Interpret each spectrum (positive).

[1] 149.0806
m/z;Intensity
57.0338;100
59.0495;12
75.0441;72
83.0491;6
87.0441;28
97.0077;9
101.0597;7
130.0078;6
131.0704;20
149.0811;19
Composition C6H13O4+; not identified further. (p = 0.99). Retention 139 s.
Peak assignments: 57.0338 C3H5O+ | 59.0495 C3H7O+ | 75.0441 C3H7O2+ | 83.0491 C5H7O+ | 87.0441 C4H7O2+ | 101.0597 C5H9O2+ | 131.0704 C6H11O3+ | 149.0811 precursor

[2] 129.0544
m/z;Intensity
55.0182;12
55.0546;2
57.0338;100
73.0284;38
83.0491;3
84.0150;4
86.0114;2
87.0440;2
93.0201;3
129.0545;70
Composition C6H9O3+; not identified further. (p = 0.99). Retention 142 s.
Peak assignments: 55.0182 C3H3O+ | 57.0338 C3H5O+ | 73.0284 C3H5O2+ | 129.0545 precursor

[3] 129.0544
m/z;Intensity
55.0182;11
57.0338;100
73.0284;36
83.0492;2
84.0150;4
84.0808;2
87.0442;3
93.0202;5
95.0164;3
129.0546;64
Composition C6H9O3+; not identified further. (p = 0.99). Retention 148 s.
Peak assignments: 55.0182 C3H3O+ | 57.0338 C3H5O+ | 73.0284 C3H5O2+ | 129.0546 precursor

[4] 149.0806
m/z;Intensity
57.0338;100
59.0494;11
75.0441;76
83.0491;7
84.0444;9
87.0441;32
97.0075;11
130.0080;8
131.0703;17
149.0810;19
Composition C6H13O4+; not identified further. (p = 0.99). Retention 153 s.
Peak assignments: 57.0338 C3H5O+ | 59.0494 C3H7O+ | 75.0441 C3H7O2+ | 83.0491 C5H7O+ | 87.0441 C4H7O2+ | 131.0703 C6H11O3+ | 149.0810 precursor

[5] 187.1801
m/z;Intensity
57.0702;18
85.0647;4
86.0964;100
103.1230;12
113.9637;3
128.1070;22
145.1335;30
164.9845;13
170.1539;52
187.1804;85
C10H23N2O+; most likely C10H22N2O as [M+H]+. No structure assigned. (p = 0.95). Retention 153 s.
Peak assignments: 57.0702 C4H9+ | 85.0647 C5H9O+ | 86.0964 C5H12N+ | 103.1230 C5H15N2+ | 128.1070 C7H14NO+ | 145.1335 C7H17N2O+ | 170.1539 C10H20NO+ | 187.1804 precursor
Chance of each structure for C10H22N2O [M+H]+: C5:0 Cadaverine, CCCCC(=O)NCCCCCN (in silico) 6% | N-(5-aminopentyl)-3-methylbutanamide, CC(C)CC(=O)NCCCCCN (in silico) 5% | none of these 89%

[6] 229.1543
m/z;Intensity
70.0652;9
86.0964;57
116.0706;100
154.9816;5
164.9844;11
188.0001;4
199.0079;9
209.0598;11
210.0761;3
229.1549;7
C11H21N2O3+; most likely C11H20N2O3 as [M+H]+. No structure assigned. Likely class: Carboxylic acids and derivatives. (p = 0.99). Retention 157 s.
Peak assignments: 70.0652 C4H8N+ | 86.0964 C5H12N+ | 116.0706 C5H10NO2+ | 229.1549 precursor
Chance of each structure for C11H20N2O3 [M+H]+: Leucylproline, CC(C)CC(N)C(=O)N1CCCC1C(=O)O 18% | H-Ile-Pro-OH, CCC(C)C(N)C(=O)N1CCCC1C(=O)O 12% | none of these 70%

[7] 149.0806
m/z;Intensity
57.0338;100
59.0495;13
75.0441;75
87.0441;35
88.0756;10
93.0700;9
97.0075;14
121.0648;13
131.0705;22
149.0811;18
Composition C6H13O4+; not identified further. (p = 0.99). Retention 159 s.
Peak assignments: 57.0338 C3H5O+ | 59.0495 C3H7O+ | 75.0441 C3H7O2+ | 87.0441 C4H7O2+ | 131.0705 C6H11O3+ | 149.0811 precursor

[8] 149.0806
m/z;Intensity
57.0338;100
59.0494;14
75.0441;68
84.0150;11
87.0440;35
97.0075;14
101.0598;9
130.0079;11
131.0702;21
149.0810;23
Composition C6H13O4+; not identified further. (p = 0.99). Retention 165 s.
Peak assignments: 57.0338 C3H5O+ | 59.0494 C3H7O+ | 75.0441 C3H7O2+ | 87.0440 C4H7O2+ | 101.0598 C5H9O2+ | 131.0702 C6H11O3+ | 149.0810 precursor

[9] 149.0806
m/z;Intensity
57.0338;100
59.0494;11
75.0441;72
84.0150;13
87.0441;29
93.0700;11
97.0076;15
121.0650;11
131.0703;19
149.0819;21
Composition C6H13O4+; not identified further. (p = 0.99). Retention 171 s.
Peak assignments: 57.0338 C3H5O+ | 59.0494 C3H7O+ | 75.0441 C3H7O2+ | 87.0441 C4H7O2+ | 131.0703 C6H11O3+ | 149.0819 precursor

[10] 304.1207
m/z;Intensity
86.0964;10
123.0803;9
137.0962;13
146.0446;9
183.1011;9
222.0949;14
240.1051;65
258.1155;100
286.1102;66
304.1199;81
Composition C13H22NO5S+; not identified further. Likely class: Carboxylic acids and derivatives. (p = 1.00). Retention 177 s.
Peak assignments: 86.0964 C5H12N+ | 123.0803 C8H11O+ | 137.0962 C9H13O+ | 146.0446 C5H8NO4+ | 183.1011 C10H15O3+ | 222.0949 C12H16NOS+ | 240.1051 C12H18NO2S+ | 258.1155 C12H20NO3S+ | 286.1102 C13H20NO4S+ | 304.1199 precursor

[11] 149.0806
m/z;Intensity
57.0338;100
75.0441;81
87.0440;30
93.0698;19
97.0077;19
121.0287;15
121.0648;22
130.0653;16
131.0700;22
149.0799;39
Composition C6H13O4+; not identified further. (p = 0.99). Retention 178 s.
Peak assignments: 57.0338 C3H5O+ | 75.0441 C3H7O2+ | 87.0440 C4H7O2+ | 131.0700 C6H11O3+ | 149.0799 precursor

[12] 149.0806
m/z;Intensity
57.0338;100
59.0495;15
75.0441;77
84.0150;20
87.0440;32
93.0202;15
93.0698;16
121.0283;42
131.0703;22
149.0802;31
Composition C6H13O4+; not identified further. (p = 0.99). Retention 185 s.
Peak assignments: 57.0338 C3H5O+ | 59.0495 C3H7O+ | 75.0441 C3H7O2+ | 87.0440 C4H7O2+ | 131.0703 C6H11O3+ | 149.0802 precursor

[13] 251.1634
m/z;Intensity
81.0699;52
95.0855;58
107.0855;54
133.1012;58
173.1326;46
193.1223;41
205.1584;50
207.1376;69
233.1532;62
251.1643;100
Composition C15H23O3+; not identified further. (p = 1.00). Retention 189 s.
Peak assignments: 81.0699 C6H9+ | 95.0855 C7H11+ | 107.0855 C8H11+ | 133.1012 C10H13+ | 173.1326 C13H17+ | 193.1223 C12H17O2+ | 205.1584 C14H21O+ | 207.1376 C13H19O2+ | 233.1532 C15H21O2+ | 251.1643 precursor

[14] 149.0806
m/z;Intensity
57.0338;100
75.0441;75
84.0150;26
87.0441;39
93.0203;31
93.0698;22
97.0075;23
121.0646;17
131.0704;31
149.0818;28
Composition C6H13O4+; not identified further. (p = 0.99). Retention 191 s.
Peak assignments: 57.0338 C3H5O+ | 75.0441 C3H7O2+ | 87.0441 C4H7O2+ | 131.0704 C6H11O3+ | 149.0818 precursor

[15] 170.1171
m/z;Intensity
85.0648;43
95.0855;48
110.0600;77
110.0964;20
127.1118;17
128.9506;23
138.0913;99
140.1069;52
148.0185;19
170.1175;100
Composition C9H16NO2+; not identified further. (p = 0.93). Retention 193 s.
Peak assignments: 85.0648 C5H9O+ | 95.0855 C7H11+ | 110.0600 C6H8NO+ | 110.0964 C7H12N+ | 127.1118 C8H15O+ | 138.0913 C8H12NO+ | 140.1069 C8H14NO+ | 170.1175 precursor

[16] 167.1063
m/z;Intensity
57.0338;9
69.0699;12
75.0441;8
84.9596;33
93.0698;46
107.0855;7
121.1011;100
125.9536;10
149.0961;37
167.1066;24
Composition C10H15O2+; not identified further. (p = 0.99). Retention 194 s.
Peak assignments: 57.0338 C3H5O+ | 69.0699 C5H9+ | 75.0441 C3H7O2+ | 93.0698 C7H9+ | 107.0855 C8H11+ | 121.1011 C9H13+ | 149.0961 C10H13O+ | 167.1066 precursor
Chance of each structure for C10H14O2 [M+H]+: 3,6-dimethyl-3a,4,7,7a-tetrahydro-3H-1-benzofuran-2-one, CC1=CCC2C(C1)OC(=O)C2C 20% | Nepetalactone, CC1=COC(=O)C2C(C)CCC12 4% | CC1=CCC2C(C)C(=O)OCC12 3% | none of these 73%

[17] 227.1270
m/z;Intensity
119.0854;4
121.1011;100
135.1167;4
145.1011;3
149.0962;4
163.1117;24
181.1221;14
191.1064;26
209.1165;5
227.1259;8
C12H19O4+; most likely C12H18O4 as [M+H]+. No structure assigned. (p = 0.71). Retention 198 s.
Peak assignments: 119.0854 C9H11+ | 121.1011 C9H13+ | 149.0962 C10H13O+ | 163.1117 C11H15O+ | 181.1221 C11H17O2+ | 191.1064 C12H15O2+ | 209.1165 C12H17O3+ | 227.1259 precursor
Chance of each structure for C12H18O4 [M+H]+: 12-hydroxyjasmonic acid, O=C(O)CC1CCC(=O)C1CC=CCCO 14% | 5-[4-(5-oxooxolan-2-yl)butyl]oxolan-2-one, O=C1CCC(CCCCC2CCC(=O)O2)O1 14% | none of these 72%

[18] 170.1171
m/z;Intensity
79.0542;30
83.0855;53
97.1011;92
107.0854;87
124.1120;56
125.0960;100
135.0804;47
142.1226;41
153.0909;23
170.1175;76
Composition C9H16NO2+; not identified further. (p = 1.00). Retention 199 s.
Peak assignments: 79.0542 C6H7+ | 83.0855 C6H11+ | 97.1011 C7H13+ | 107.0854 C8H11+ | 124.1120 C8H14N+ | 125.0960 C8H13O+ | 135.0804 C9H11O+ | 142.1226 C8H16NO+ | 153.0909 C9H13O2+ | 170.1175 precursor

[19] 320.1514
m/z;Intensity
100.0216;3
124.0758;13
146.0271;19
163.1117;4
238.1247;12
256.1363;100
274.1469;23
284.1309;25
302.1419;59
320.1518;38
C14H26NO5S+; most likely C14H25NO5S as [M+H]+. No structure assigned. (p = 0.91). Retention 203 s.
Peak assignments: 124.0758 C7H10NO+ | 146.0271 C5H8NO2S+ | 256.1363 C13H22NO2S+ | 274.1469 C13H24NO3S+ | 284.1309 C14H22NO3S+ | 302.1419 C14H24NO4S+ | 320.1518 precursor

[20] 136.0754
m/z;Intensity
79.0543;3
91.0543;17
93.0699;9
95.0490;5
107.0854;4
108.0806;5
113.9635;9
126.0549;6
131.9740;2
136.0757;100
Composition C8H10NO+; not identified further. (p = 1.00). Retention 204 s.
Peak assignments: 79.0543 C6H7+ | 91.0543 C7H7+ | 93.0699 C7H9+ | 95.0490 C6H7O+ | 108.0806 C7H10N+ | 136.0757 precursor

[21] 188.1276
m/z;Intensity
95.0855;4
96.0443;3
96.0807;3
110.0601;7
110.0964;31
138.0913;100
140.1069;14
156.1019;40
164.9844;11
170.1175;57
C9H18NO3+; most likely C9H17NO3 as [M+H]+. No structure assigned. (p = 0.87). Retention 206 s.
Peak assignments: 95.0855 C7H11+ | 110.0601 C6H8NO+ | 110.0964 C7H12N+ | 138.0913 C8H12NO+ | 140.1069 C8H14NO+ | 156.1019 C8H14NO2+ | 170.1175 C9H16NO2+

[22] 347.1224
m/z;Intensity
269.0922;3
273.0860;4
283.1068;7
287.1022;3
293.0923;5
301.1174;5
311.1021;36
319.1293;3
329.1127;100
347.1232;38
C17H19N2O6+; most likely C17H18N2O6 as [M+H]+. No structure assigned. (p = 0.89). Retention 209 s.
Peak assignments: 273.0860 C14H13N2O4+ | 283.1068 C16H15N2O3+ | 293.0923 C17H13N2O3+ | 301.1174 C16H17N2O4+ | 311.1021 C17H15N2O4+ | 329.1127 C17H17N2O5+ | 347.1232 precursor
Chance of each structure for C17H18N2O6 [M+H]+: O=Cc1cc(CCC(=O)O)c(Cc2[nH]c(C=O)cc2CCC(=O)O)[nH]1 21% | none of these 79%

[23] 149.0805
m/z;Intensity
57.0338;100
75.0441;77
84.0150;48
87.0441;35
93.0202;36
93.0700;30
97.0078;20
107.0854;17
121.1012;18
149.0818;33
Composition C6H13O4+; not identified further. (p = 0.99). Retention 210 s.
Peak assignments: 57.0338 C3H5O+ | 75.0441 C3H7O2+ | 87.0441 C4H7O2+ | 149.0818 precursor

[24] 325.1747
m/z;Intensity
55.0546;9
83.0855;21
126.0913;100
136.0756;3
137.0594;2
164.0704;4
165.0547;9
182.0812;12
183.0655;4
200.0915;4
Best ion formula, uncertain: C16H25N2O5+. (p = 0.58). Retention 211 s.
Peak assignments: 55.0546 C4H7+ | 83.0855 C6H11+ | 126.0913 C7H12NO+ | 164.0704 C9H10NO2+ | 165.0547 C9H9O3+ | 182.0812 C9H12NO3+ | 200.0915 C9H14NO4+

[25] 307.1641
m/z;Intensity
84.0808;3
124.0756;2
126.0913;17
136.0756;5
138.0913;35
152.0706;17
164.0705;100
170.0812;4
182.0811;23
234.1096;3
Composition C16H23N2O4+; not identified further. (p = 0.99). Retention 213 s.
Peak assignments: 126.0913 C7H12NO+ | 136.0756 C8H10NO+ | 138.0913 C8H12NO+ | 152.0706 C8H10NO2+ | 164.0705 C9H10NO2+ | 182.0811 C9H12NO3+

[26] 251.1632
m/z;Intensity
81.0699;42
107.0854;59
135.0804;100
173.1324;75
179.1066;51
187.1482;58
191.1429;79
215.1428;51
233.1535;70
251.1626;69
Level 3: related to the [M+H-H2O]+ ion of 5-hydroxyculmorin, CC1(C)C(O)CCC2(C)C3C(O)CC2(C)C(O)C31, with +O -H2 (+13.9793 Da). (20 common, 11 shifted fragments) Ion formula C15H23O3+. The link is tentative. Retention 216 s.
Peak assignments: 81.0699 C6H9+ | 107.0854 C8H11+ | 135.0804 C9H11O+ | 173.1324 C13H17+ | 191.1429 C13H19O+ | 215.1428 C15H19O+ | 233.1535 C15H21O2+ | 251.1626 precursor

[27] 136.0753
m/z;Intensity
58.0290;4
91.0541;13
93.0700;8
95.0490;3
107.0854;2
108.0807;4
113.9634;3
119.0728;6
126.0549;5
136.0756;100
Composition C8H10NO+; not identified further. May be an in-source fragment. (p = 1.00). Retention 217 s.
Peak assignments: 58.0290 C2H4NO+ | 91.0541 C7H7+ | 93.0700 C7H9+ | 95.0490 C6H7O+ | 108.0807 C7H10N+ | 119.0728 C8H9N+• | 136.0756 precursor

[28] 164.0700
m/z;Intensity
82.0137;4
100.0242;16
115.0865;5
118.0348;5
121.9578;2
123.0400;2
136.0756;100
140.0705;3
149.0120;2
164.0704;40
Composition C9H10NO2+; not identified further. This ion alone may not settle the call. (p = 0.98). Retention 217 s.
Peak assignments: 136.0756 C8H10NO+ | 164.0704 precursor

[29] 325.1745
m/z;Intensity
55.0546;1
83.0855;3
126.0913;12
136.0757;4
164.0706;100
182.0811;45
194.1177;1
Composition C16H25N2O5+; not identified further. This ion alone may not settle the call. (p = 0.96). Retention 217 s.
Peak assignments: 126.0913 C7H12NO+ | 136.0757 C8H10NO+ | 164.0706 C9H10NO2+ | 182.0811 C9H12NO3+

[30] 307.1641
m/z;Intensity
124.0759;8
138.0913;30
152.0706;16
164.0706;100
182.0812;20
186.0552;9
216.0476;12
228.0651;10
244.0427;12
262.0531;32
Composition C16H23N2O4+; not identified further. (p = 0.99). Retention 219 s.
Peak assignments: 124.0759 C7H10NO+ | 138.0913 C8H12NO+ | 152.0706 C8H10NO2+ | 164.0706 C9H10NO2+ | 182.0812 C9H12NO3+

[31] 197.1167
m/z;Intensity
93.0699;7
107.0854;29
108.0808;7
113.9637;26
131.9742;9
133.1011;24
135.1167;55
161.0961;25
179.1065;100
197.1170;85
[M+H]+, C11H16O3, CC1(C)CC(O)CC2(C)OC(=O)C=C12, Loliolide [level 2] No standard was run, so an isomer is possible. Class: Organoheterocyclic compounds / Benzofurans. Retention 222 s.
Peak assignments: 93.0699 C7H9+ | 107.0854 C8H11+ | 133.1011 C10H13+ | 135.1167 C10H15+ | 161.0961 C11H13O+ | 179.1065 C11H15O2+ | 197.1170 precursor

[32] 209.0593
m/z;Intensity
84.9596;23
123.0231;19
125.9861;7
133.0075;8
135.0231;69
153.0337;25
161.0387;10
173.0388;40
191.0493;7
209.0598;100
The ion is best explained as C14H9O2+. Retention 225 s.

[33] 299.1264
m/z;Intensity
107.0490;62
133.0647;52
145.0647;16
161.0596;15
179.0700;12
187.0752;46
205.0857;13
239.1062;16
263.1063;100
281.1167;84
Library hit: Enterolactone; C18H18O4; [M+H]+; O=C1OCC(Cc2cccc(O)c2)C1Cc1cccc(O)c1. Belongs to Lignans, neolignans and related compounds > Furanoid lignans. Retention 227 s.
Peak assignments: 107.0490 C7H7O+ | 133.0647 C9H9O+ | 145.0647 C10H9O+ | 161.0596 C10H9O2+ | 179.0700 C10H11O3+ | 187.0752 C12H11O2+ | 205.0857 C12H13O3+ | 239.1062 C16H15O2+ | 263.1063 C18H15O2+ | 281.1167 C18H17O3+

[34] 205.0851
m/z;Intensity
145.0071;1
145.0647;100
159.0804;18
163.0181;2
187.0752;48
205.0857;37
Composition C12H13O3+; not identified further. (p = 1.00). Retention 228 s.
Peak assignments: 145.0647 C10H9O+ | 159.0804 C11H11O+ | 187.0752 C12H11O2+ | 205.0857 precursor

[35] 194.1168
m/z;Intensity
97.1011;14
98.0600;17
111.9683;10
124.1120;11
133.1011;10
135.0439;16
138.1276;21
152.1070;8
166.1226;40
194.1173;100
Composition C11H16NO2+; not identified further. (p = 0.98). Retention 229 s.
Peak assignments: 97.1011 C7H13+ | 98.0600 C5H8NO+ | 124.1120 C8H14N+ | 133.1011 C10H13+ | 135.0439 C8H7O2+ | 138.1276 C9H16N+ | 152.1070 C9H14NO+ | 166.1226 C10H16NO+ | 194.1173 precursor

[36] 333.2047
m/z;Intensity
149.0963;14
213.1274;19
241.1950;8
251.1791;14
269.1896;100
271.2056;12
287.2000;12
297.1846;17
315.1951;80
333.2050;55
Level 3: related to the [M+H]+ ion of 11a-Hydroxy-4,4,9-trimethyl-9-vinyl-1,2,3,4,9,10,11,11a-octahydrodibenzo[c,e]oxepine-5,7-dione, C=CC1(C)C=C2C(=O)OC(=O)C3=C(CCCC3(C)C)C2(O)CC1, with +CH4 (+16.0313 Da). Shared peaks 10, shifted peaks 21. Ion C20H29O4+, neutral C20H28O4. The scaffold is a hypothesis. Retention 231 s.
Peak assignments: 213.1274 C15H17O+ | 241.1950 C18H25+ | 251.1791 C19H23+ | 269.1896 C19H25O+ | 271.2056 C19H27O+ | 287.2000 C19H27O2+ | 297.1846 C20H25O2+ | 315.1951 C20H27O3+ | 333.2050 precursor

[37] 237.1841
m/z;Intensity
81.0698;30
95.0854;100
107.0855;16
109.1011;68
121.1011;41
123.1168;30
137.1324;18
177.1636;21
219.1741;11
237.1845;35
Composition C15H25O2+; not identified further. (p = 1.00). Retention 231 s.
Peak assignments: 81.0698 C6H9+ | 95.0854 C7H11+ | 107.0855 C8H11+ | 109.1011 C8H13+ | 121.1011 C9H13+ | 123.1168 C9H15+ | 137.1324 C10H17+ | 177.1636 C13H21+ | 219.1741 C15H23O+ | 237.1845 precursor

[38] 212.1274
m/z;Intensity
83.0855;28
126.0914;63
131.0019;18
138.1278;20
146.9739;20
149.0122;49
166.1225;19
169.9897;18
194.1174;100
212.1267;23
Composition C11H18NO3+; not identified further. (p = 0.99). Retention 232 s.
Peak assignments: 83.0855 C6H11+ | 126.0914 C7H12NO+ | 138.1278 C9H16N+ | 166.1225 C10H16NO+ | 194.1174 C11H16NO2+ | 212.1267 precursor

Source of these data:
Source: Mandrillus sphinx
Instrument: Q Exactive
Preparation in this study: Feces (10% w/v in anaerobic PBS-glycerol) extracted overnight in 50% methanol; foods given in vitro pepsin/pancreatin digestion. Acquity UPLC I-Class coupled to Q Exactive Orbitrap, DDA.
Method: LC-MS/MS, Q Exactive, DDA
Material: feces
Extract: 50% methanol
Project: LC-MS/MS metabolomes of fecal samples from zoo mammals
